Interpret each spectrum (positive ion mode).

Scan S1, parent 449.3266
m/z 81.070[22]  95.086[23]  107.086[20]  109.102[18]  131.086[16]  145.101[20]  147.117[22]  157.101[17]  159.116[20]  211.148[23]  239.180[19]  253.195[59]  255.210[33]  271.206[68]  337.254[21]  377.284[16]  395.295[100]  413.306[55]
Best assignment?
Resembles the [M+H-H2O]+ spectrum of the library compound (CC(CCC(O)CCO)C1CCC2C3C(O)CC4CC(O)CCC4(C)C3CC(O)C12C, m/z 421.3312); the precursor differs by +CO. Ion formula C27H45O5+. The scaffold is a hypothesis. Elutes at 4.5 min.
Annotated peaks: 95.086 = C7H11+; 107.086 = C8H11+; 109.102 = C8H13+; 131.086 = C10H11+; 145.101 = C11H13+; 147.117 = C11H15+; 157.101 = C12H13+; 159.116 = C12H15+; 211.148 = C16H19+; 239.180 = C18H23+; 255.210 = C19H27+; 271.206 = C19H27O+; 377.284 = C27H37O+ loss of H8O4; 395.295 = C27H39O2+ loss of 3 H2O; 413.306 = C27H41O3+ loss of 2 H2O

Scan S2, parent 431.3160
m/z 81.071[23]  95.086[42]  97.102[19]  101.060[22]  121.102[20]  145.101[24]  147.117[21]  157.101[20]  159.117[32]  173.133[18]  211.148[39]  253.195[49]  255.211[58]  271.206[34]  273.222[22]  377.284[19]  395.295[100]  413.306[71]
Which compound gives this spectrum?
Composition C27H43O4+; not identified further. Class: Steroids and steroid derivatives. Confidence 0.99. Elutes at 4.5 min.
Annotated peaks: 81.071 = C6H9+; 95.086 = C7H11+; 97.102 = C7H13+; 101.060 = C5H9O2+; 145.101 = C11H13+; 147.117 = C11H15+; 157.101 = C12H13+; 159.117 = C12H15+; 173.133 = C13H17+; 211.148 = C16H19+; 253.195 = C19H25+; 255.211 = C19H27+; 271.206 = C19H27O+; 273.222 = C19H29O+; 377.284 = C27H37O+ loss of 3 H2O; 395.295 = C27H39O2+ loss of 2 H2O; 413.306 = C27H41O3+ loss of H2O

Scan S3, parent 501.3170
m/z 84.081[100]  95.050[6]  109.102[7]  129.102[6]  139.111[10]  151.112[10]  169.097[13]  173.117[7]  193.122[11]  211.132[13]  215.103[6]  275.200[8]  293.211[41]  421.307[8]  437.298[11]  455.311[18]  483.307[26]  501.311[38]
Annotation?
Formula C25H44N2O8 ([M+H]+), rings plus double bonds: 5. No structure assigned. Elutes at 4.5 min.
Annotated peaks: 84.081 = C5H10N+; 95.050 = C6H7O+; 109.102 = C8H13+; 129.102 = C6H13N2O+; 139.111 = C9H15O+; 151.112 = C10H15O+; 169.097 = C8H13N2O2+; 173.117 = C9H17O3+; 193.122 = C12H17O2+; 211.132 = C12H19O3+; 215.103 = C9H15N2O4+; 275.200 = C18H27O2+; 293.211 = C18H29O3+; 421.307 = C24H41N2O4+ loss of CH4O4; 455.311 = C24H43N2O6+ loss of CH2O2; 483.307 = C25H43N2O7+ loss of H2O

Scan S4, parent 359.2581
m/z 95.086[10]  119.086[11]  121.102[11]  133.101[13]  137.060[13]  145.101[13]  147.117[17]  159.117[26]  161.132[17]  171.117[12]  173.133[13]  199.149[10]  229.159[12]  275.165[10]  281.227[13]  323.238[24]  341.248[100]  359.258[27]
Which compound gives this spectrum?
Composition C23H35O3+; not identified further. Class: Steroids and steroid derivatives. Confidence 1.00. Elutes at 4.5 min.
Annotated peaks: 95.086 = C7H11+; 119.086 = C9H11+; 133.101 = C10H13+; 137.060 = C8H9O2+; 145.101 = C11H13+; 147.117 = C11H15+; 159.117 = C12H15+; 161.132 = C12H17+; 171.117 = C13H15+; 173.133 = C13H17+; 199.149 = C15H19+; 229.159 = C16H21O+; 275.165 = C17H23O3+ loss of C6H12; 281.227 = C21H29+ loss of C2H6O3; 323.238 = C23H31O+ loss of 2 H2O; 341.248 = C23H33O2+ loss of H2O; 359.258 = precursor

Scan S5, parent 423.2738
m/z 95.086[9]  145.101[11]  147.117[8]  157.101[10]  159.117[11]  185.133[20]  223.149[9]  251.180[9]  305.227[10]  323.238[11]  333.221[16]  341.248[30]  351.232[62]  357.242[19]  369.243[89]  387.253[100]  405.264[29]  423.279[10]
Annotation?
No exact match. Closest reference: 3a-7,12-diketo-cholanic-acid, CC(CCC(=O)O)C1CCC2C3C(=O)CC4CC(O)CCC4(C)C3CC(=O)C12C ([M+H]+ 405.2636), shifted by +18.0106 (+H2O). That gives C24H39O6+. Reads as water added: a hydrated form, or a less dehydrated ion of the same compound. The link is tentative. Elutes at 4.5 min.
Annotated peaks: 95.086 = C7H11+; 145.101 = C11H13+; 147.117 = C11H15+; 157.101 = C12H13+; 159.117 = C12H15+; 185.133 = C14H17+; 223.149 = C17H19+; 305.227 = C23H29+; 323.238 = C23H31O+; 333.221 = C24H29O+ loss of H10O5; 341.248 = C23H33O2+ loss of CH6O4; 351.232 = C24H31O2+ loss of H8O4; 369.243 = C24H33O3+ loss of 3 H2O; 387.253 = C24H35O4+ loss of 2 H2O; 405.264 = C24H37O5+ loss of H2O; 423.279 = precursor

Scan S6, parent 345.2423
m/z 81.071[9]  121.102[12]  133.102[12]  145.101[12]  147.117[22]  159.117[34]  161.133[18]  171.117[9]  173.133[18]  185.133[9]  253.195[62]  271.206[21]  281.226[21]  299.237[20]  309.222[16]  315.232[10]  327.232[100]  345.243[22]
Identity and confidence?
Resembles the [M+H-H2O]+ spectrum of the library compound (CC1(C(=O)O)CCCC2(C)C1CCC13CC(CCC21)C1(CO)OC31, m/z 317.2111); the precursor differs by +C2H4. Ion formula C22H33O3+. The link is tentative. Elutes at 4.5 min.
Annotated peaks: 81.071 = C6H9+; 133.102 = C10H13+; 145.101 = C11H13+; 147.117 = C11H15+; 159.117 = C12H15+; 161.133 = C12H17+; 171.117 = C13H15+; 173.133 = C13H17+; 185.133 = C14H17+; 253.195 = C19H25+ loss of C3H8O3; 271.206 = C19H27O+ loss of C3H6O2; 281.226 = C21H29+ loss of CH2O2 + H2O; 299.237 = C21H31O+ loss of CH2O2; 309.222 = C22H29O+ loss of 2 H2O; 315.232 = C21H31O2+ loss of CH2O; 327.232 = C22H31O2+ loss of H2O; 345.243 = precursor

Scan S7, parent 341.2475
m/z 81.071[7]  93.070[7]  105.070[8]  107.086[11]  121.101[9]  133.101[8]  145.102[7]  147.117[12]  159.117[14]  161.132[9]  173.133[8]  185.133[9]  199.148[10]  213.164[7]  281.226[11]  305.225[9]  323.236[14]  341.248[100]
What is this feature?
Composition C23H33O2+; not identified further. Class: Steroids and steroid derivatives. Confidence 1.00. Elutes at 4.5 min.
Annotated peaks: 81.071 = C6H9+; 93.070 = C7H9+; 105.070 = C8H9+; 107.086 = C8H11+; 133.101 = C10H13+; 145.102 = C11H13+; 147.117 = C11H15+; 159.117 = C12H15+; 161.132 = C12H17+; 173.133 = C13H17+; 185.133 = C14H17+; 199.148 = C15H19+; 213.164 = C16H21+; 323.236 = C23H31O+ loss of H2O; 341.248 = precursor

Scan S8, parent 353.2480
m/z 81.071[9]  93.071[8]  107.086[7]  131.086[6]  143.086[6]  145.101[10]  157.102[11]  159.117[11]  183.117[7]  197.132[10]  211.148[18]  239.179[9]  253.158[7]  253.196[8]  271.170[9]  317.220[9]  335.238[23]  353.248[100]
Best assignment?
Composition C24H33O2+; not identified further. Confidence 0.98. Elutes at 4.6 min.
Annotated peaks: 81.071 = C6H9+; 93.071 = C7H9+; 107.086 = C8H11+; 131.086 = C10H11+; 143.086 = C11H11+; 145.101 = C11H13+; 157.102 = C12H13+; 159.117 = C12H15+; 183.117 = C14H15+; 197.132 = C15H17+; 211.148 = C16H19+; 239.179 = C18H23+; 253.196 = C19H25+; 271.170 = C18H23O2+ loss of C6H10; 335.238 = C24H31O+ loss of H2O; 353.248 = precursor

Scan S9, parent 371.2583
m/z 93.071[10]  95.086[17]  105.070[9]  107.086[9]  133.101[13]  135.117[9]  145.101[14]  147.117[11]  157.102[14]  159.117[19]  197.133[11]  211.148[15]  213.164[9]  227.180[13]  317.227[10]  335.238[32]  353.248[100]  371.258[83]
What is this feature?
Composition C24H35O3+; not identified further. Class: Steroids and steroid derivatives. Confidence 1.00. Elutes at 4.6 min.
Annotated peaks: 93.071 = C7H9+; 95.086 = C7H11+; 105.070 = C8H9+; 107.086 = C8H11+; 133.101 = C10H13+; 135.117 = C10H15+; 145.101 = C11H13+; 147.117 = C11H15+; 157.102 = C12H13+; 159.117 = C12H15+; 197.133 = C15H17+; 211.148 = C16H19+; 213.164 = C16H21+; 227.180 = C17H23+; 317.227 = C24H29+ loss of 3 H2O; 335.238 = C24H31O+ loss of 2 H2O; 353.248 = C24H33O2+ loss of H2O; 371.258 = precursor

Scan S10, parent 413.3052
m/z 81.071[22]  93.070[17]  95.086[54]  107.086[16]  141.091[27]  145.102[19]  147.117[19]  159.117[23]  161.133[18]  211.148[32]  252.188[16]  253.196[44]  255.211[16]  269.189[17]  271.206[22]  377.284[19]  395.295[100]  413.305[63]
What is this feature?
Composition C27H41O3+; not identified further. Class: Steroids and steroid derivatives. Confidence 1.00. Elutes at 4.6 min.
Annotated peaks: 81.071 = C6H9+; 93.070 = C7H9+; 95.086 = C7H11+; 107.086 = C8H11+; 141.091 = C8H13O2+; 145.102 = C11H13+; 147.117 = C11H15+; 159.117 = C12H15+; 161.133 = C12H17+; 211.148 = C16H19+; 252.188 = C19H24+•; 253.196 = C19H25+; 255.211 = C19H27+; 269.189 = C19H25O+; 271.206 = C19H27O+; 377.284 = C27H37O+ loss of 2 H2O; 395.295 = C27H39O2+ loss of H2O; 413.305 = precursor

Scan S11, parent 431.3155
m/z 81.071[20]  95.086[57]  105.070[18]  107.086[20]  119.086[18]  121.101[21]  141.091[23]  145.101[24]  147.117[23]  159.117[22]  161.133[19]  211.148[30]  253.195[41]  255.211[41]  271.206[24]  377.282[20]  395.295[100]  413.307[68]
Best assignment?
Composition C27H43O4+; not identified further. Class: Steroids and steroid derivatives. Confidence 0.99. Elutes at 4.6 min.
Annotated peaks: 81.071 = C6H9+; 95.086 = C7H11+; 105.070 = C8H9+; 107.086 = C8H11+; 119.086 = C9H11+; 141.091 = C8H13O2+; 145.101 = C11H13+; 147.117 = C11H15+; 159.117 = C12H15+; 161.133 = C12H17+; 211.148 = C16H19+; 253.195 = C19H25+; 255.211 = C19H27+; 271.206 = C19H27O+; 395.295 = C27H39O2+ loss of 2 H2O; 413.307 = C27H41O3+ loss of H2O

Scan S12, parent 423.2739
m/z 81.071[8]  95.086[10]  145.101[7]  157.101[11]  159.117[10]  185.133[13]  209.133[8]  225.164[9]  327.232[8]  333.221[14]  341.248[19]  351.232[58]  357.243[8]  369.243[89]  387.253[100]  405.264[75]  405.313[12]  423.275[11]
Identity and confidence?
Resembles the [M+H]+ spectrum of 3a-7,12-diketo-cholanic-acid (CC(CCC(=O)O)C1CCC2C3C(=O)CC4CC(O)CCC4(C)C3CC(=O)C12C, m/z 405.2636); the precursor differs by +H2O. Ion formula C24H39O6+. Suggests water added: a hydrated form, or a less dehydrated ion of the same compound. The scaffold is a hypothesis. Elutes at 4.6 min.
Annotated peaks: 95.086 = C7H11+; 145.101 = C11H13+; 157.101 = C12H13+; 159.117 = C12H15+; 185.133 = C14H17+; 209.133 = C16H17+; 333.221 = C24H29O+ loss of H10O5; 341.248 = C23H33O2+ loss of CH6O4; 351.232 = C24H31O2+ loss of H8O4; 369.243 = C24H33O3+ loss of 3 H2O; 387.253 = C24H35O4+ loss of 2 H2O; 405.264 = C24H37O5+ loss of H2O; 423.275 = precursor

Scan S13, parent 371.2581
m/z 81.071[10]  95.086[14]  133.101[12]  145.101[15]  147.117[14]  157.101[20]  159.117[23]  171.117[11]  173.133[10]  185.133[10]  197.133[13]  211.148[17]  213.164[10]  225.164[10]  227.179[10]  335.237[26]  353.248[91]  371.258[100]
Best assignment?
Composition C24H35O3+; not identified further. Class: Steroids and steroid derivatives. May be an in-source fragment. Confidence 1.00. Elutes at 4.7 min.
Annotated peaks: 81.071 = C6H9+; 95.086 = C7H11+; 133.101 = C10H13+; 145.101 = C11H13+; 147.117 = C11H15+; 157.101 = C12H13+; 159.117 = C12H15+; 171.117 = C13H15+; 173.133 = C13H17+; 185.133 = C14H17+; 197.133 = C15H17+; 211.148 = C16H19+; 213.164 = C16H21+; 225.164 = C17H21+; 227.179 = C17H23+; 335.237 = C24H31O+ loss of 2 H2O; 353.248 = C24H33O2+ loss of H2O; 371.258 = precursor

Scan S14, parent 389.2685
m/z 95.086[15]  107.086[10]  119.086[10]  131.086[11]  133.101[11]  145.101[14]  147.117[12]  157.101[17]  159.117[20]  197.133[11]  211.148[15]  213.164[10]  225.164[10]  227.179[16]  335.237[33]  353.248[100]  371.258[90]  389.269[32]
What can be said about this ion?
Composition C24H37O4+; not identified further. Class: Steroids and steroid derivatives. Confidence 1.00. Elutes at 4.7 min.
Annotated peaks: 95.086 = C7H11+; 107.086 = C8H11+; 119.086 = C9H11+; 131.086 = C10H11+; 133.101 = C10H13+; 145.101 = C11H13+; 147.117 = C11H15+; 157.101 = C12H13+; 159.117 = C12H15+; 197.133 = C15H17+; 211.148 = C16H19+; 213.164 = C16H21+; 225.164 = C17H21+; 227.179 = C17H23+; 335.237 = C24H31O+ loss of 3 H2O; 353.248 = C24H33O2+ loss of 2 H2O; 371.258 = C24H35O3+ loss of H2O; 389.269 = precursor

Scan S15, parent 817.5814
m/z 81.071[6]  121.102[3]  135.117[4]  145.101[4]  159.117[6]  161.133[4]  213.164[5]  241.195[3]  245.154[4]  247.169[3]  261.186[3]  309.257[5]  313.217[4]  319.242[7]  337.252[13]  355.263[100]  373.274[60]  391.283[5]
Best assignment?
Composition C48H81O10+; not identified further. Class: Steroids and steroid derivatives. Confidence 1.00. Elutes at 4.7 min.
Annotated peaks: 81.071 = C6H9+; 135.117 = C10H15+; 145.101 = C11H13+; 159.117 = C12H15+; 161.133 = C12H17+; 213.164 = C16H21+; 245.154 = C16H21O2+; 319.242 = C24H31+; 337.252 = C24H33O+; 355.263 = C24H35O2+; 373.274 = C24H37O3+
Candidates for C24H40O5 [2M+H]+, with the chance of each: cholic acid, CC(CCC(=O)O)C1CCC2C3C(O)CC4CC(O)CCC4(C)C3CC(O)C12C (30%); not listed (70%)

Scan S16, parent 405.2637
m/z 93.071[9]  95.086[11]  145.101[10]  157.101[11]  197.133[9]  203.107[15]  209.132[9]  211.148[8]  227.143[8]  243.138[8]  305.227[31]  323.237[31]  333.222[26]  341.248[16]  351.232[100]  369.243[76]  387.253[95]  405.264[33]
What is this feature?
C24H37O5+; most likely C24H36O5 as [M+H]+. No structure assigned. Class: Steroids and steroid derivatives. Confidence 0.85. Elutes at 4.8 min.
Annotated peaks: 93.071 = C7H9+; 95.086 = C7H11+; 145.101 = C11H13+; 157.101 = C12H13+; 197.133 = C15H17+; 203.107 = C13H15O2+; 209.132 = C16H17+; 211.148 = C16H19+; 227.143 = C16H19O+; 243.138 = C16H19O2+; 305.227 = C23H29+; 323.237 = C23H31O+ loss of CH6O4; 333.222 = C24H29O+ loss of H8O4; 341.248 = C23H33O2+ loss of CH2O2 + H2O; 351.232 = C24H31O2+ loss of 3 H2O; 369.243 = C24H33O3+ loss of 2 H2O; 387.253 = C24H35O4+ loss of H2O; 405.264 = precursor
Candidates for C24H36O5 [M+H]+, with the chance of each: 12alpha-hydroxy-3,7-diketocholanic acid, CC(CCC(=O)O)C1CCC2C3C(=O)CC4CC(=O)CCC4(C)C3CC(O)C12C (15%); 3alpha,12alpha-Dihydroxy-6-oxo-5beta-chol-7-en-24-oic Acid, CC(CCC(=O)O)C1CCC2C3=CC(=O)C4CC(O)CCC4(C)C3CC(O)C21C (9%); 6,7-diketolithocholic acid, CC(CCC(=O)O)C1CCC2C3C(=O)C(=O)C4CC(O)CCC4(C)C3CCC12C (4%); 3alpha-Hydroxy-1,7-dioxo-5beta-cholan-24-oic Acid, CC(CCC(=O)O)C1CCC2C3C(=O)CC4CC(O)CC(=O)C4(C)C3CCC12C (4%); 2beta,3beta-Dihydroxy-6-oxo-5alpha-chol-7-en-24-oic acid, CC(CCC(=O)O)C1CCC2C3=CC(=O)C4CC(O)C(O)CC4(C)C3CCC21C (3%); not listed (65%)

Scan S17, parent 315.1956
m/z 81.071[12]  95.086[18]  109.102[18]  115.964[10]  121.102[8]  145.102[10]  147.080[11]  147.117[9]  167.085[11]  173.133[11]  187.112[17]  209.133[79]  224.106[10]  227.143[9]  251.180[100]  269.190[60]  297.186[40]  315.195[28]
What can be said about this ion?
Composition C20H27O3+; not identified further. Confidence 1.00. Elutes at 4.8 min.
Annotated peaks: 81.071 = C6H9+; 95.086 = C7H11+; 109.102 = C8H13+; 145.102 = C11H13+; 147.080 = C10H11O+; 147.117 = C11H15+; 167.085 = C13H11+; 173.133 = C13H17+; 187.112 = C13H15O+; 209.133 = C16H17+; 227.143 = C16H19O+ loss of C4H8O2; 251.180 = C19H23+ loss of CH2O2 + H2O; 269.190 = C19H25O+ loss of CH2O2; 297.186 = C20H25O2+ loss of H2O; 315.195 = precursor

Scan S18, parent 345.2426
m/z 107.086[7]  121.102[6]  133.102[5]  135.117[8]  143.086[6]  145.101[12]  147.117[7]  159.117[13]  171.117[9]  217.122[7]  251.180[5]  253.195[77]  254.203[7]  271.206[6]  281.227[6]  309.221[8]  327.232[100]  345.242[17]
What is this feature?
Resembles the [M+H]+ spectrum of androstanedione (CC12CCC3C(CCC4CC(=O)CCC43C)C1CCC2=O, m/z 289.2162); the precursor differs by +C3H4O. Ion C22H33O3+, neutral C22H32O3. The formula is firmer than the structure. Elutes at 4.8 min.
Annotated peaks: 107.086 = C8H11+; 133.102 = C10H13+; 135.117 = C10H15+; 145.101 = C11H13+; 147.117 = C11H15+; 159.117 = C12H15+; 171.117 = C13H15+; 217.122 = C14H17O2+; 253.195 = C19H25+ loss of C3H8O3; 271.206 = C19H27O+ loss of C3H6O2; 309.221 = C22H29O+ loss of 2 H2O; 327.232 = C22H31O2+ loss of H2O; 345.242 = precursor

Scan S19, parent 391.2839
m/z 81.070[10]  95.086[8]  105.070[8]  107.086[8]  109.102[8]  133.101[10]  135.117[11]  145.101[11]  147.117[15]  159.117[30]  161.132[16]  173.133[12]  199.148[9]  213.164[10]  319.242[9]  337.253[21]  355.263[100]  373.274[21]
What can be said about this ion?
C24H39O4+; most likely C24H38O4 as [M+H]+. No structure assigned. Class: Steroids and steroid derivatives. Confidence 0.80. Elutes at 4.8 min.
Annotated peaks: 81.070 = C6H9+; 95.086 = C7H11+; 105.070 = C8H9+; 107.086 = C8H11+; 109.102 = C8H13+; 133.101 = C10H13+; 135.117 = C10H15+; 145.101 = C11H13+; 147.117 = C11H15+; 159.117 = C12H15+; 161.132 = C12H17+; 173.133 = C13H17+; 199.148 = C15H19+; 213.164 = C16H21+; 319.242 = C24H31+ loss of H8O4; 337.253 = C24H33O+ loss of 3 H2O; 355.263 = C24H35O2+ loss of 2 H2O; 373.274 = C24H37O3+ loss of H2O
Candidates for C24H38O4 [M+H]+, with the chance of each: CC(CCC(=O)O)C1CCC2C3CC(=O)C4CC(O)CCC4(C)C3CCC12C (9%); 3beta,7beta-Dihydroxychol-5-en-24-oic Acid, CC(CCC(=O)O)C1CCC2C3C(O)C=C4CC(O)CCC4(C)C3CCC12C (5%); not listed (86%)

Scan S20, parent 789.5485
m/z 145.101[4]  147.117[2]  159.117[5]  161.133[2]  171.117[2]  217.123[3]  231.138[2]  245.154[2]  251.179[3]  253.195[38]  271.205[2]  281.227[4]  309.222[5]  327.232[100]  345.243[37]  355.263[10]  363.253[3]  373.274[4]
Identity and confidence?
No annotation. Elutes at 4.8 min.

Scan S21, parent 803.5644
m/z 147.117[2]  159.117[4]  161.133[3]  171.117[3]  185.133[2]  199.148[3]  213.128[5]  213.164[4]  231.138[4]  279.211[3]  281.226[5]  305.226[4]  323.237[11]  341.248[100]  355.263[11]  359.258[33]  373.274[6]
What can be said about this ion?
No annotation. Elutes at 4.9 min.

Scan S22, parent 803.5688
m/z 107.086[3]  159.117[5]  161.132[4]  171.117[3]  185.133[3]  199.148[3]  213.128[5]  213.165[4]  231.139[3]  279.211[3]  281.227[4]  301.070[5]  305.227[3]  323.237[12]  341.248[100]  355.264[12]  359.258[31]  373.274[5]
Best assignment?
Not annotated. Elutes at 4.9 min.

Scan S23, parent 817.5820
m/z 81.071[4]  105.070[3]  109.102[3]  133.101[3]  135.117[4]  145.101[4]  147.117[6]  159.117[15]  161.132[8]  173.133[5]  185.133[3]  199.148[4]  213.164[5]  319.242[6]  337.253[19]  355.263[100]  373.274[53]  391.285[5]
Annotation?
Composition C48H81O10+; not identified further. Class: Steroids and steroid derivatives. Confidence 1.00. Elutes at 4.9 min.
Annotated peaks: 135.117 = C10H15+; 145.101 = C11H13+; 147.117 = C11H15+; 159.117 = C12H15+; 161.132 = C12H17+; 173.133 = C13H17+; 213.164 = C16H21+; 319.242 = C24H31+; 337.253 = C24H33O+; 355.263 = C24H35O2+; 373.274 = C24H37O3+; 391.285 = C24H39O4+
Candidates for C24H40O5 [2M+H]+, with the chance of each: Muricholic acid, CC(CCC(=O)O)C1CCC2C3C(O)C(O)C4CC(O)CCC4(C)C3CCC12C (30%); not listed (70%)

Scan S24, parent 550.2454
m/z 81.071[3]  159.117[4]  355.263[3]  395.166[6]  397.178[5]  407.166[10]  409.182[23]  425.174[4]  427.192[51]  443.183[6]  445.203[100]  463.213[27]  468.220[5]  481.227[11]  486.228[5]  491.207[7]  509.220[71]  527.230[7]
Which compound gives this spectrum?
Unknown. Elutes at 5.0 min.

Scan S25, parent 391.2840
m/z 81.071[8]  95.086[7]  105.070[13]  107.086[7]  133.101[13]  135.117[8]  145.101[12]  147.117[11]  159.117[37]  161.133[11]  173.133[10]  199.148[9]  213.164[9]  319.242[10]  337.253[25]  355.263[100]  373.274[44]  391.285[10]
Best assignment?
Composition C24H39O4+; not identified further. Class: Steroids and steroid derivatives. Confidence 1.00. Elutes at 5.0 min.
Annotated peaks: 81.071 = C6H9+; 95.086 = C7H11+; 105.070 = C8H9+; 107.086 = C8H11+; 133.101 = C10H13+; 135.117 = C10H15+; 145.101 = C11H13+; 147.117 = C11H15+; 159.117 = C12H15+; 161.133 = C12H17+; 173.133 = C13H17+; 199.148 = C15H19+; 213.164 = C16H21+; 319.242 = C24H31+ loss of H8O4; 337.253 = C24H33O+ loss of 3 H2O; 355.263 = C24H35O2+ loss of 2 H2O; 373.274 = C24H37O3+ loss of H2O; 391.285 = precursor

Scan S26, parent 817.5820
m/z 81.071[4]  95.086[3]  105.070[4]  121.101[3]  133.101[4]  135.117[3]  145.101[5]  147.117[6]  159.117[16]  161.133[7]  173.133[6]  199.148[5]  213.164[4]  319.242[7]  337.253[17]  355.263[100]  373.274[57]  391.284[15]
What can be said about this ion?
Composition C48H81O10+; not identified further. Class: Steroids and steroid derivatives. Confidence 1.00. Elutes at 5.0 min.
Annotated peaks: 105.070 = C8H9+; 133.101 = C10H13+; 145.101 = C11H13+; 147.117 = C11H15+; 159.117 = C12H15+; 161.133 = C12H17+; 173.133 = C13H17+; 199.148 = C15H19+; 213.164 = C16H21+; 319.242 = C24H31+; 337.253 = C24H33O+; 355.263 = C24H35O2+; 373.274 = C24H37O3+; 391.284 = C24H39O4+
Candidates for C24H40O5 [2M+H]+, with the chance of each: Muricholic acid, CC(CCC(=O)O)C1CCC2C3C(O)C(O)C4CC(O)CCC4(C)C3CCC12C (30%); not listed (70%)

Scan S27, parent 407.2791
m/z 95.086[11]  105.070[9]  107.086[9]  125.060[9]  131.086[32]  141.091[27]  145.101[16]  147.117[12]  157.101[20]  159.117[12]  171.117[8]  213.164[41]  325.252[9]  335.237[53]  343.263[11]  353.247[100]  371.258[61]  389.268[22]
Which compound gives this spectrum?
Tentative: 3-alpha-7-beta-12-keto (C24H38O5, [M+H]+), C1(O)CCC2(C)C(C1)CC(O)C1C2CC(=O)C2(C)C(C(C)CCC(=O)O)CCC12, or a close isomer. Ambiguous: CC(CCC(=O)O)C1CCC2C3C(=O)C(O)C4CC(O)CCC4(C)C3CCC12C fits too. (Lipids and lipid-like molecules / Steroids and steroid derivatives). Elutes at 5.1 min.
Annotated peaks: 95.086 = C7H11+; 105.070 = C8H9+; 107.086 = C8H11+; 131.086 = C10H11+; 145.101 = C11H13+; 147.117 = C11H15+; 157.101 = C12H13+; 159.117 = C12H15+; 171.117 = C13H15+; 213.164 = C16H21+; 325.252 = C23H33O+ loss of CH6O4; 335.237 = C24H31O+ loss of H8O4; 343.263 = C23H35O2+ loss of CH2O2 + H2O; 353.247 = C24H33O2+ loss of 3 H2O; 371.258 = C24H35O3+ loss of 2 H2O; 389.268 = C24H37O4+ loss of H2O

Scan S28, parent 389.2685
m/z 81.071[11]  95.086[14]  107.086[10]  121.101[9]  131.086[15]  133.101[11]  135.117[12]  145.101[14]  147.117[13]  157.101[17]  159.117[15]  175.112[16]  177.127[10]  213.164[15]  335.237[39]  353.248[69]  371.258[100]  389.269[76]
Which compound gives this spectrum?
Composition C24H37O4+; not identified further. Class: Steroids and steroid derivatives. Confidence 1.00. Elutes at 5.1 min.
Annotated peaks: 81.071 = C6H9+; 95.086 = C7H11+; 107.086 = C8H11+; 131.086 = C10H11+; 133.101 = C10H13+; 135.117 = C10H15+; 145.101 = C11H13+; 147.117 = C11H15+; 157.101 = C12H13+; 159.117 = C12H15+; 175.112 = C12H15O+; 177.127 = C12H17O+; 213.164 = C16H21+; 335.237 = C24H31O+ loss of 3 H2O; 353.248 = C24H33O2+ loss of 2 H2O; 371.258 = C24H35O3+ loss of H2O; 389.269 = precursor

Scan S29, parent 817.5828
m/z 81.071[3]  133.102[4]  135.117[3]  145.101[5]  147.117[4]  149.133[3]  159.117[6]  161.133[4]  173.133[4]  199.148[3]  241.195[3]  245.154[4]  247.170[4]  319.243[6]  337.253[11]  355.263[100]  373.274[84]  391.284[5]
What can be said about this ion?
Composition C48H81O10+; not identified further. Class: Steroids and steroid derivatives. Confidence 1.00. Elutes at 5.1 min.
Annotated peaks: 145.101 = C11H13+; 147.117 = C11H15+; 159.117 = C12H15+; 161.133 = C12H17+; 245.154 = C16H21O2+; 247.170 = C16H23O2+; 319.243 = C24H31+; 337.253 = C24H33O+; 355.263 = C24H35O2+; 373.274 = C24H37O3+; 391.284 = C24H39O4+
Candidates for C24H40O5 [2M+H]+, with the chance of each: Muricholic acid, CC(CCC(=O)O)C1CCC2C3C(O)C(O)C4CC(O)CCC4(C)C3CCC12C (30%); 3a,4b,7a-trihydroxy-5b-cholanoic acid, CC(CCC(=O)O)C1CCC2C3C(O)CC4C(O)C(O)CCC4(C)C3CCC12C (3%); not listed (67%)

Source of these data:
Source: Mus musculus
Instrument: Q Exactive
This injection: method: C18 reverse phase, ESI positive, Q Exactive, microflow; treatment: iron-supplemented diet (0.6% Fe); health: healthy; extract: methanol-water (4:1); diet phase: returned to normal diet; material: feces; time: day 82
Dataset: 09182020 Mouse diet study microflow
